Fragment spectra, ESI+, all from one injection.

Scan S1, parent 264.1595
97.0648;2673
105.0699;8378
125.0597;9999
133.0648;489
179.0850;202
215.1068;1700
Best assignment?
Composition C15H22NO3+; not identified further. Estimated probability 1.00. tR 14.4 min.
Annotated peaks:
- 215.1068 = C14H15O2+
- 133.0648 = C9H9O+
- 125.0597 = C7H9O2+
- 105.0699 = C8H9+
- 97.0648 = C6H9O+

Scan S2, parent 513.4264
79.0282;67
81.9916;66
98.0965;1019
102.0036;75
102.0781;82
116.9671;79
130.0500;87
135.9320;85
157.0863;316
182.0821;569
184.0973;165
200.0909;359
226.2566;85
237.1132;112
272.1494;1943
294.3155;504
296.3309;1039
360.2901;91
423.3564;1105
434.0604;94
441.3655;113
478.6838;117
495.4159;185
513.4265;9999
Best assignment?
C29H57N2O5+; most likely C29H56N2O5 as [M+H]+. No structure assigned. Estimated probability 0.84. tR 16.4 min.
Annotated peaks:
- 513.4265 = C29H57N2O5+ (precursor)
- 495.4159 = C29H55N2O4+
- 423.3564 = C25H47N2O3+
- 296.3309 = C20H42N+
- 294.3155 = C20H40N+
- 272.1494 = C13H22NO5+
- 237.1132 = C13H17O4+
- 200.0909 = C9H14NO4+
- 184.0973 = C9H14NO3+
- 182.0821 = C9H12NO3+
- 157.0863 = C8H13O3+
- 130.0500 = C5H8NO3+
- 98.0965 = C6H12N+

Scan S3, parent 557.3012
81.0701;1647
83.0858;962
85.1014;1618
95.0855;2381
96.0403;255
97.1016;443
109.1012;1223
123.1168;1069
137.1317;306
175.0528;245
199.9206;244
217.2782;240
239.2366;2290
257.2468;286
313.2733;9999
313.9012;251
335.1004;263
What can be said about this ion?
C25H49O11S+; most likely C25H48O11S as [M+H]+. No structure assigned. Estimated probability 0.95. tR 16.5 min.
Annotated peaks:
- 313.2733 = C19H37O3+
- 239.2366 = C16H31O+
- 123.1168 = C9H15+
- 109.1012 = C8H13+
- 97.1016 = C7H13+
- 95.0855 = C7H11+
- 85.1014 = C6H13+
- 83.0858 = C6H11+
- 81.0701 = C6H9+

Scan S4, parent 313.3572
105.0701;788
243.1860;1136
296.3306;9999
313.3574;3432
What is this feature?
Composition C20H45N2+; not identified further. Estimated probability 0.99. tR 14.3 min.
Annotated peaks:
- 313.3574 = C20H45N2+ (precursor)
- 296.3306 = C20H42N+

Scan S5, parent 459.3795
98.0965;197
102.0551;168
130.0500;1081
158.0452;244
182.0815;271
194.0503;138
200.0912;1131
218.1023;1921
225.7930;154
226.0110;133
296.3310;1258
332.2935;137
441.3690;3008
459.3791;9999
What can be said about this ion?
C25H51N2O5+; most likely C25H50N2O5 as [M+H]+. No structure assigned. Estimated probability 0.92. tR 15.6 min.
Annotated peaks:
- 459.3791 = C25H51N2O5+ (precursor)
- 441.3690 = C25H49N2O4+
- 332.2935 = C22H38NO+
- 296.3310 = C20H42N+
- 218.1023 = C9H16NO5+
- 200.0912 = C9H14NO4+
- 182.0815 = C9H12NO3+
- 158.0452 = C6H8NO4+
- 130.0500 = C5H8NO3+
- 102.0551 = C4H8NO2+
- 98.0965 = C6H12N+

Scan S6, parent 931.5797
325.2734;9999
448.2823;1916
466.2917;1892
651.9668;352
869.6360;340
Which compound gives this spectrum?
Composition C44H89N2O14P2+; not identified further. Estimated probability 0.96. tR 16.1 min.
Annotated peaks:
- 466.2917 = C22H45NO7P+
- 325.2734 = C20H37O3+

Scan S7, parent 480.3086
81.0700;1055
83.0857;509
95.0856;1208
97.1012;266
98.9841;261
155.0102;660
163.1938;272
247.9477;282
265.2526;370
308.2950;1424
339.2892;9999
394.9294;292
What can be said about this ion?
LPE 18:1, C23H46NO7P, [M+H]+; lysophosphatidylethanolamine by its class-specific fragments. tR 16.5 min.
Annotated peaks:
- 339.2892 = C21H39O3+
- 308.2950 = C20H38NO+
- 155.0102 = C3H8O5P+
- 95.0856 = C7H11+
- 83.0857 = C6H11+
- 81.0700 = C6H9+

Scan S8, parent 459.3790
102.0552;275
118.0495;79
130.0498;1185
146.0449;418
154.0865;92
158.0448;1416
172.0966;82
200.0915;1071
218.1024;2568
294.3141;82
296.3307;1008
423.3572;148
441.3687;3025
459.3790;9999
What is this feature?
C25H51N2O5+; most likely C25H50N2O5 as [M+H]+. No structure assigned. Class: Carboxylic acids and derivatives. Estimated probability 0.93. tR 15.2 min.
Annotated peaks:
- 459.3790 = C25H51N2O5+ (precursor)
- 441.3687 = C25H49N2O4+
- 423.3572 = C25H47N2O3+
- 296.3307 = C20H42N+
- 218.1024 = C9H16NO5+
- 200.0915 = C9H14NO4+
- 158.0448 = C6H8NO4+
- 146.0449 = C5H8NO4+
- 130.0498 = C5H8NO3+
- 102.0552 = C4H8NO2+

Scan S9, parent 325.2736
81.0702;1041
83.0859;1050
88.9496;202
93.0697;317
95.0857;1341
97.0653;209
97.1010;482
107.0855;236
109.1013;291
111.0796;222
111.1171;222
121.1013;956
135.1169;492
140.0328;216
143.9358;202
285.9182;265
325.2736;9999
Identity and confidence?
Composition C20H37O3+; not identified further. Estimated probability 0.99. Possibly an in-source product of S6. tR 16.1 min.
Annotated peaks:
- 325.2736 = C20H37O3+ (precursor)
- 135.1169 = C10H15+
- 121.1013 = C9H13+
- 111.1171 = C8H15+
- 111.0796 = C7H11O+
- 109.1013 = C8H13+
- 107.0855 = C8H11+
- 97.1010 = C7H13+
- 97.0653 = C6H9O+
- 95.0857 = C7H11+
- 93.0697 = C7H9+
- 83.0859 = C6H11+
- 81.0702 = C6H9+

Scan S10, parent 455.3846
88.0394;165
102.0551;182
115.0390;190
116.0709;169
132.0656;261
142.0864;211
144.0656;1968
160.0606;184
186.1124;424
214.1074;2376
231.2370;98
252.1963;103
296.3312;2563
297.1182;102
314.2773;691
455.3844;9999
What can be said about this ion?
Best ion formula, uncertain: C26H51N2O4+. Estimated probability 0.55. tR 16.4 min.
Annotated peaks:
- 455.3844 = C26H51N2O4+ (precursor)
- 296.3312 = C20H42N+
- 252.1963 = C15H26NO2+
- 214.1074 = C10H16NO4+
- 186.1124 = C9H16NO3+
- 160.0606 = C6H10NO4+
- 144.0656 = C6H10NO3+
- 142.0864 = C7H12NO2+
- 132.0656 = C5H10NO3+
- 116.0709 = C5H10NO2+
- 115.0390 = C5H7O3+
- 102.0551 = C4H8NO2+
- 88.0394 = C3H6NO2+

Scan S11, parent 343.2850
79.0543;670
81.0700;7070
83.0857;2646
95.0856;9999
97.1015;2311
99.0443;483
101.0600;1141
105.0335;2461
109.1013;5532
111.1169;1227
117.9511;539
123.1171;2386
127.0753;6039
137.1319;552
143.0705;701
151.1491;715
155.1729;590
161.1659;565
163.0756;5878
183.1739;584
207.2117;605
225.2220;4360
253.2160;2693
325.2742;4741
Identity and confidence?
C20H39O4+; most likely C20H38O4 as [M+H]+. No structure assigned. Estimated probability 0.75. tR 16.6 min.
Annotated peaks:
- 325.2742 = C20H37O3+
- 253.2160 = C16H29O2+
- 225.2220 = C15H29O+
- 207.2117 = C15H27+
- 183.1739 = C12H23O+
- 151.1491 = C11H19+
- 143.0705 = C7H11O3+
- 137.1319 = C10H17+
- 127.0753 = C7H11O2+
- 123.1171 = C9H15+
- 111.1169 = C8H15+
- 109.1013 = C8H13+
- 105.0335 = C7H5O+
- 101.0600 = C5H9O2+
- 99.0443 = C5H7O2+
- 97.1015 = C7H13+
- 95.0856 = C7H11+
- 83.0857 = C6H11+
- 81.0700 = C6H9+
- 79.0543 = C6H7+

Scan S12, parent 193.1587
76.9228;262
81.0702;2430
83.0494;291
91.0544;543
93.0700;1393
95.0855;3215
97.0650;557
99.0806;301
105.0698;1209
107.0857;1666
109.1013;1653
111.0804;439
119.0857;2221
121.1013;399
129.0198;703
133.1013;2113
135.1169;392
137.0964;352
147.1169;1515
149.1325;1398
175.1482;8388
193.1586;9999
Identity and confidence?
Composition C13H21O+; not identified further. Possibly formed in the source. Estimated probability 1.00. tR 15.3 min.
Annotated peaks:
- 193.1586 = C13H21O+ (precursor)
- 175.1482 = C13H19+
- 149.1325 = C11H17+
- 147.1169 = C11H15+
- 137.0964 = C9H13O+
- 135.1169 = C10H15+
- 133.1013 = C10H13+
- 121.1013 = C9H13+
- 119.0857 = C9H11+
- 111.0804 = C7H11O+
- 109.1013 = C8H13+
- 107.0857 = C8H11+
- 105.0698 = C8H9+
- 97.0650 = C6H9O+
- 95.0855 = C7H11+
- 93.0700 = C7H9+
- 91.0544 = C7H7+
- 81.0702 = C6H9+

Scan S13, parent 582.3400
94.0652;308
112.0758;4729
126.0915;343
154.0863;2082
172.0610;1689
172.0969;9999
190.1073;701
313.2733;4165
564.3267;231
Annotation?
Composition C27H53NO10P+; not identified further. Class: Glycerophospholipids. Estimated probability 0.96. tR 16.5 min.
Annotated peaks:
- 313.2733 = C19H37O3+
- 190.1073 = C8H16NO4+
- 172.0969 = C8H14NO3+
- 172.0610 = C7H10NO4+
- 154.0863 = C8H12NO2+
- 112.0758 = C6H10NO+

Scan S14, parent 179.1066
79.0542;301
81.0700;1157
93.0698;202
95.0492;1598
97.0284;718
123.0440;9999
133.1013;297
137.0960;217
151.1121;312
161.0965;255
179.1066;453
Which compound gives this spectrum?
C11H15O2+; most likely C11H14O2 as [M+H]+. No structure assigned. Estimated probability 0.74. tR 14.4 min.
Annotated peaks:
- 179.1066 = C11H15O2+ (precursor)
- 123.0440 = C7H7O2+
- 97.0284 = C5H5O2+
- 95.0492 = C6H7O+
- 81.0700 = C6H9+

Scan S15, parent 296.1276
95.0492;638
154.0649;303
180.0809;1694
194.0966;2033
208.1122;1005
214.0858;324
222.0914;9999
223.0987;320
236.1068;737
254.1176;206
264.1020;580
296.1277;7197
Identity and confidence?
Composition C18H18NO3+; not identified further. Estimated probability 0.98. tR 14.7 min.
Annotated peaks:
- 296.1277 = C18H18NO3+ (precursor)
- 264.1020 = C17H14NO2+
- 236.1068 = C16H14NO+
- 222.0914 = C15H12NO+
- 208.1122 = C15H14N+
- 194.0966 = C14H12N+
- 180.0809 = C13H10N+
- 95.0492 = C6H7O+

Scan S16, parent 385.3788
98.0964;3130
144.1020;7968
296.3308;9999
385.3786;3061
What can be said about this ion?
C23H49N2O2+; most likely C23H48N2O2 as [M+H]+. No structure assigned. Estimated probability 0.94. tR 14.6 min.
Possible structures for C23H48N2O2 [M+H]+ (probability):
- CCCCCCCCCCCCCCCCNCCCCNC(C)C(=O)O (in silico): 0.15
- not listed: 0.85
Annotated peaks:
- 385.3786 = C23H49N2O2+ (precursor)
- 296.3308 = C20H42N+
- 144.1020 = C7H14NO2+
- 98.0964 = C6H12N+

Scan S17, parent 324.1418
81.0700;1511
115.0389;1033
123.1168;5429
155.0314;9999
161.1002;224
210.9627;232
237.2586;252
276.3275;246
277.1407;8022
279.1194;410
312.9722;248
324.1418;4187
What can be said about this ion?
C14H23NNaO6+; most likely C14H23NO6 as [M+Na]+. No structure assigned. Estimated probability 0.96. tR 14.7 min.
Annotated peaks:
- 324.1418 = C14H23NNaO6+ (precursor)
- 279.1194 = C13H20NaO5+
- 155.0314 = C5H8NaO4+
- 123.1168 = C9H15+
- 115.0389 = C5H7O3+
- 81.0700 = C6H9+

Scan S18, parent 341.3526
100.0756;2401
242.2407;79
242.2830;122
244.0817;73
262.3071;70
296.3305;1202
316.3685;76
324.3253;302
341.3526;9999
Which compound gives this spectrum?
Composition C21H45N2O+; not identified further. Estimated probability 0.98. tR 16.2 min.
Annotated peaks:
- 341.3526 = C21H45N2O+ (precursor)
- 324.3253 = C21H42NO+
- 296.3305 = C20H42N+
- 242.2830 = C16H36N+
- 100.0756 = C5H10NO+

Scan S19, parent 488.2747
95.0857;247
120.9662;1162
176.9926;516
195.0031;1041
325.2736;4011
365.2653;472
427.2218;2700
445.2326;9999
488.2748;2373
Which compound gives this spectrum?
C22H44NNaO7P+; most likely C22H44NO7P as [M+Na]+. No structure assigned. Estimated probability 0.99. tR 16.1 min.
Annotated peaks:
- 488.2748 = C22H44NNaO7P+ (precursor)
- 445.2326 = C20H39NaO7P+
- 427.2218 = C20H37NaO6P+
- 365.2653 = C20H38NaO4+
- 325.2736 = C20H37O3+
- 195.0031 = C3H9NaO6P+
- 176.9926 = C3H7NaO5P+

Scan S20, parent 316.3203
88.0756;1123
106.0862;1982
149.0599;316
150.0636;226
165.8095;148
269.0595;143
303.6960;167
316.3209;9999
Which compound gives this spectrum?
Composition C19H42NO2+; not identified further. Estimated probability 0.99. tR 15.2 min.

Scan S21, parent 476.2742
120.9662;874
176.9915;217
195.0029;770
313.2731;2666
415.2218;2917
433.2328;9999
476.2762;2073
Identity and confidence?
Lipid LPE 16:0 (C21H44NO7P, [M+Na]+), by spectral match. The spectrum gives chain length, not branching or attachment site. tR 16.2 min.
Annotated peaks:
- 476.2762 = C21H44NNaO7P+ (precursor)
- 433.2328 = C19H39NaO7P+
- 415.2218 = C19H37NaO6P+
- 313.2731 = C19H37O3+
- 195.0029 = C3H9NaO6P+
- 176.9915 = C3H7NaO5P+

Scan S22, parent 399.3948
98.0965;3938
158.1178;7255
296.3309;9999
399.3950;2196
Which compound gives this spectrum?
C24H51N2O2+; most likely C24H50N2O2 as [M+H]+. No structure assigned. Estimated probability 0.96. tR 14.1 min.
Annotated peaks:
- 399.3950 = C24H51N2O2+ (precursor)
- 296.3309 = C20H42N+
- 158.1178 = C8H16NO2+
- 98.0965 = C6H12N+

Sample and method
Source: Serratia plymuthica
Mass spectrometer: Q-Exactive
Preparation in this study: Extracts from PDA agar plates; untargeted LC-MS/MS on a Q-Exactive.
Run details: treatment: monoculture; medium: PDA agar
Dataset: Fusarium - Serratia Interaction
Tags: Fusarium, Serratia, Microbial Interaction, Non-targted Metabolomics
